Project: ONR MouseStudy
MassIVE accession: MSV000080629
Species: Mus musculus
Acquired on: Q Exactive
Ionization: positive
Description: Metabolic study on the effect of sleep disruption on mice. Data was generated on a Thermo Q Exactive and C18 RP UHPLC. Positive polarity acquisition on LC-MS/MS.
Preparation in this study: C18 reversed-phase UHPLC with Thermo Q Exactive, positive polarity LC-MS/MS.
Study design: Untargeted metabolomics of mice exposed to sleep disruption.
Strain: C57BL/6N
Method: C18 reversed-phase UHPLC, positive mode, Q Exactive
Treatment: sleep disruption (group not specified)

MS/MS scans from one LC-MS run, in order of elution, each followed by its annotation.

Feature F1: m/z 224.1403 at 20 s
55.0548; 192 (C4H7+) / 70.0655; 157 (C4H8N+) / 84.0809; 183 (C5H10N+) / 87.0441; 142 (C4H7O2+) / 95.0604; 305 (C5H7N2+) / 101.0597; 371 (C5H9O2+) / 123.0552; 394 (C6H7N2O+) / 151.1230; 512 (C9H15N2+ (C2H3NO2 lost)) / 178.1339; 573 (C10H16N3+ (CH2O2 lost)) / 224.1399; 1000 (C11H18N3O2+ (precursor))
ID: Ion C11H18N3O2+, likely [M+H]+ of C11H17N3O2; structure open. Class: Carboxylic acids and derivatives.
Ranked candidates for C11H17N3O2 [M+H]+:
  CC(C)CC1NC(C(=O)O)Cc2[nH]cnc21: 0.41
  something else: 0.59

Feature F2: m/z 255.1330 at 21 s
84.0809; 682 (C5H10N+) / 109.0760; 317 (C6H9N2+) / 114.0549; 197 (C5H8NO2+) / 124.0393; 486 (C6H6NO2+) / 126.0549; 382 (C6H8NO2+) / 130.0863; 230 (C6H12NO2+) / 153.0659; 1000 (C7H9N2O2+) / 155.0815; 421 (C7H11N2O2+) / 196.0718; 744 (C10H12O4+•) / 255.1338; 827 (C12H19N2O4+ (precursor))
ID: Ion C12H19N2O4+, likely [M+H]+ of C12H18N2O4; structure open.
Ranked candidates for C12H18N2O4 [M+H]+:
  Pyridosine, Cc1cc(=O)c(O)cn1CCCCC(N)C(=O)O: 0.23
  Furosine, NC(CCCCNCC(=O)c1ccco1)C(=O)O: 0.06
  something else: 0.71

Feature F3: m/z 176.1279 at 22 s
70.0654; 155 (C4H8N+) / 72.0810; 285 (C4H10N+) / 98.0601; 171 (C5H8NO+ (C3H10O2 lost)) / 101.0597; 315 (C5H9O2+ (C3H9NO lost)) / 112.1120; 159 (C7H14N+ (CH2O2 + H2O lost)) / 116.0706; 253 (C5H10NO2+ (C3H8O lost)) / 130.0862; 212 (C6H12NO2+ (C2H6O lost)) / 140.1069; 458 (C8H14NO+ (2 H2O lost)) / 158.1176; 210 (C8H16NO2+ (H2O lost)) / 176.1281; 1000 (C8H18NO3+ (precursor))
ID: Ion C8H18NO3+, likely [M+H]+ of C8H17NO3; structure open.
Ranked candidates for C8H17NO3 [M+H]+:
  5-(2-hydroxypropylamino)pentanoic acid, CC(O)CNCCCCC(=O)O: 0.33
  5-(1-hydroxypropan-2-ylamino)pentanoic acid, CC(CO)NCCCCC(=O)O: 0.06
  something else: 0.61

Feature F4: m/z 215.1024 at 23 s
70.0654; 268 (C4H8N+) / 72.0810; 1000 (C4H10N+) / 82.0653; 162 (C5H8N+) / 84.0809; 125 (C5H10N+) / 137.0707; 91 (C7H9N2O+ (C2H6O3 lost)) / 152.0706; 97 (C8H10NO2+ (CH5NO2 lost)) / 179.0815; 204 (C9H11N2O2+ (2 H2O lost)) / 197.0921; 211 (C9H13N2O3+ (H2O lost)) / 198.0767; 88 (C9H12NO4+ (NH3 lost)) / 215.1040; 325 (C9H15N2O4+ (precursor))
ID: Ion C9H15N2O4+, likely [M+H]+ of C9H14N2O4; structure open.

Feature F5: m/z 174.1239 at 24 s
57.0452; 99 (C2H5N2+) / 71.0607; 120 (C3H7N2+) / 72.0810; 71 (C4H10N+) / 87.0441; 176 (C4H7O2+ (C3H9N3 lost)) / 101.0597; 59 (C5H9O2+ (C2H7N3 lost)) / 104.0706; 106 (C4H10NO2+ (C3H6N2 lost)) / 118.0862; 74 (C5H12NO2+ (C2H4N2 lost)) / 128.0706; 72 (C6H10NO2+ (CH6N2 lost)) / 129.1021; 54 (C6H13N2O+ (CH3NO lost)) / 174.1237; 1000 (C7H16N3O2+ (precursor))
ID: Ion C7H16N3O2+, likely [M+H]+ of C7H15N3O2; structure open. Class: Carboxylic acids and derivatives.
Ranked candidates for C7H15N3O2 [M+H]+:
  CN=C(NC)NCCCC(=O)O (in silico): 0.22
  something else: 0.78

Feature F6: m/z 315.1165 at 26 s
70.0654; 879 (C4H8N+) / 84.0808; 1000 (C5H10N+) / 116.0706; 704 (C5H10NO2+) / 122.0712; 434 / 210.0758; 474 (C10H12NO4+) / 212.0911; 355 (C10H14NO4+) / 238.0708; 719 (C11H12NO5+ (H8NNaO2 lost)) / 255.0969; 527 (C11H15N2O5+ (H5NaO2 lost)) / 262.0706; 359 / 280.0807; 807
ID: Ion formula C11H20N2NaO7+; adduct and structure open. Another ion of the same compound would help confirm this.

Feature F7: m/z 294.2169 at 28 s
70.0655; 286 (C4H8N+) / 72.0811; 733 (C4H10N+) / 84.0809; 837 (C5H10N+) / 86.0966; 239 (C5H12N+) / 88.0394; 180 (C3H6NO2+) / 130.0862; 289 (C6H12NO2+) / 178.0726; 197 (C9H10N2O2+•) / 206.1176; 1000 (C12H16NO2+ (C4H12N2 lost)) / 277.1903; 321 (C16H25N2O2+ (NH3 lost)) / 294.2172; 433 (C16H28N3O2+ (precursor))
ID: Ion formula C16H28N3O2+; adduct and structure open.

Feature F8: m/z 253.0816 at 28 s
87.0442; 155 (C4H7O2+) / 118.0652; 219 (C8H8N+) / 120.0809; 183 (C8H10N+) / 152.0707; 142 (C8H10NO2+) / 161.0711; 385 (C9H9N2O+ (C2H4O4 lost)) / 172.0394; 251 (C10H6NO2+ (CH7NO3 lost)) / 207.0766; 365 (C10H11N2O3+ (CH2O2 lost)) / 208.0594; 231 (C10H10NO4+ (CH3NO lost)) / 236.0650; 187 / 253.0802; 1000 (C11H13N2O5+ (precursor))
ID: Ion C11H13N2O5+, likely [M+H]+ of C11H12N2O5; structure open.
Ranked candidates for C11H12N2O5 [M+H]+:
  2-[(2-aminobenzoyl)amino]butanedioic acid, Nc1ccccc1C(=O)NC(CC(=O)O)C(=O)O: 0.10
  something else: 0.90

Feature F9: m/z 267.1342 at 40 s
70.0655; 77 (C4H8N+) / 84.0809; 87 (C5H10N+) / 87.0442; 148 (C4H7O2+) / 101.0599; 66 (C5H9O2+) / 107.0492; 72 (C7H7O+) / 123.0441; 142 (C7H7O2+) / 165.0548; 72 (C9H9O3+) / 181.0972; 243 (C9H13N2O2+ (C4H6O2 lost)) / 206.1176; 358 (C12H16NO2+ (CH3NO2 lost)) / 267.1337; 1000 (C13H19N2O4+ (precursor))
ID: Ion C13H19N2O4+, likely [M+H]+ of C13H18N2O4; structure open.
Ranked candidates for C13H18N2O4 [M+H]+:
  2-(4-aminobutanoylamino)-3-(4-hydroxyphenyl)propanoic acid, NCCCC(=O)NC(Cc1ccc(O)cc1)C(=O)O: 0.41
  CC(CC(N)=O)NC(Cc1ccc(O)cc1)C(=O)O: 0.12
  something else: 0.47

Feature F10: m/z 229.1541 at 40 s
70.0655; 1000 (C4H8N+) / 84.0810; 227 (C5H10N+) / 86.0966; 167 (C5H12N+) / 98.0601; 196 (C5H8NO+) / 116.0707; 218 (C5H10NO2+) / 126.0550; 186 (C6H8NO2+) / 133.0318; 124 / 146.0924; 135 / 212.0914; 118 / 229.1551; 394 (C11H21N2O3+ (precursor))
ID: Ion C11H21N2O3+, likely [M+H]+ of C11H20N2O3; structure open.

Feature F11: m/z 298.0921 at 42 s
84.0809; 217 (C5H10N+) / 192.0291; 641 (C9H6NO4+) / 192.1014; 148 (C11H14NO2+) / 194.0813; 193 (C10H12NO3+) / 222.0763; 337 (C11H12NO4+ (C2H4O3 lost)) / 232.0608; 196 (C12H10NO4+ (CH6O3 lost)) / 244.0603; 185 (C13H10NO4+ (3 H2O lost)) / 262.0708; 538 (C13H12NO5+ (2 H2O lost)) / 264.0865; 321 / 298.0918; 1000 (C13H16NO7+ (precursor))
ID: Best ion formula, uncertain: C13H16NO7+.

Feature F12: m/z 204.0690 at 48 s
73.0651; 76 (C4H9O+) / 82.0653; 416 (C5H8N+) / 86.0060; 150 (C3H4NS+) / 105.0006; 90 (C3H5O2S+ (C5H9NO lost)) / 132.0114; 150 (C4H6NO2S+ (C4H8O lost)) / 140.0528; 371 (C7H10NS+ (CH2O2 + H2O lost)) / 186.0584; 1000 (C8H12NO2S+ (H2O lost)) / 186.1126; 89 / 187.0617; 110 / 204.0690; 397 (C8H14NO3S+ (precursor))
ID: Ion formula C8H14NO3S+; adduct and structure open.
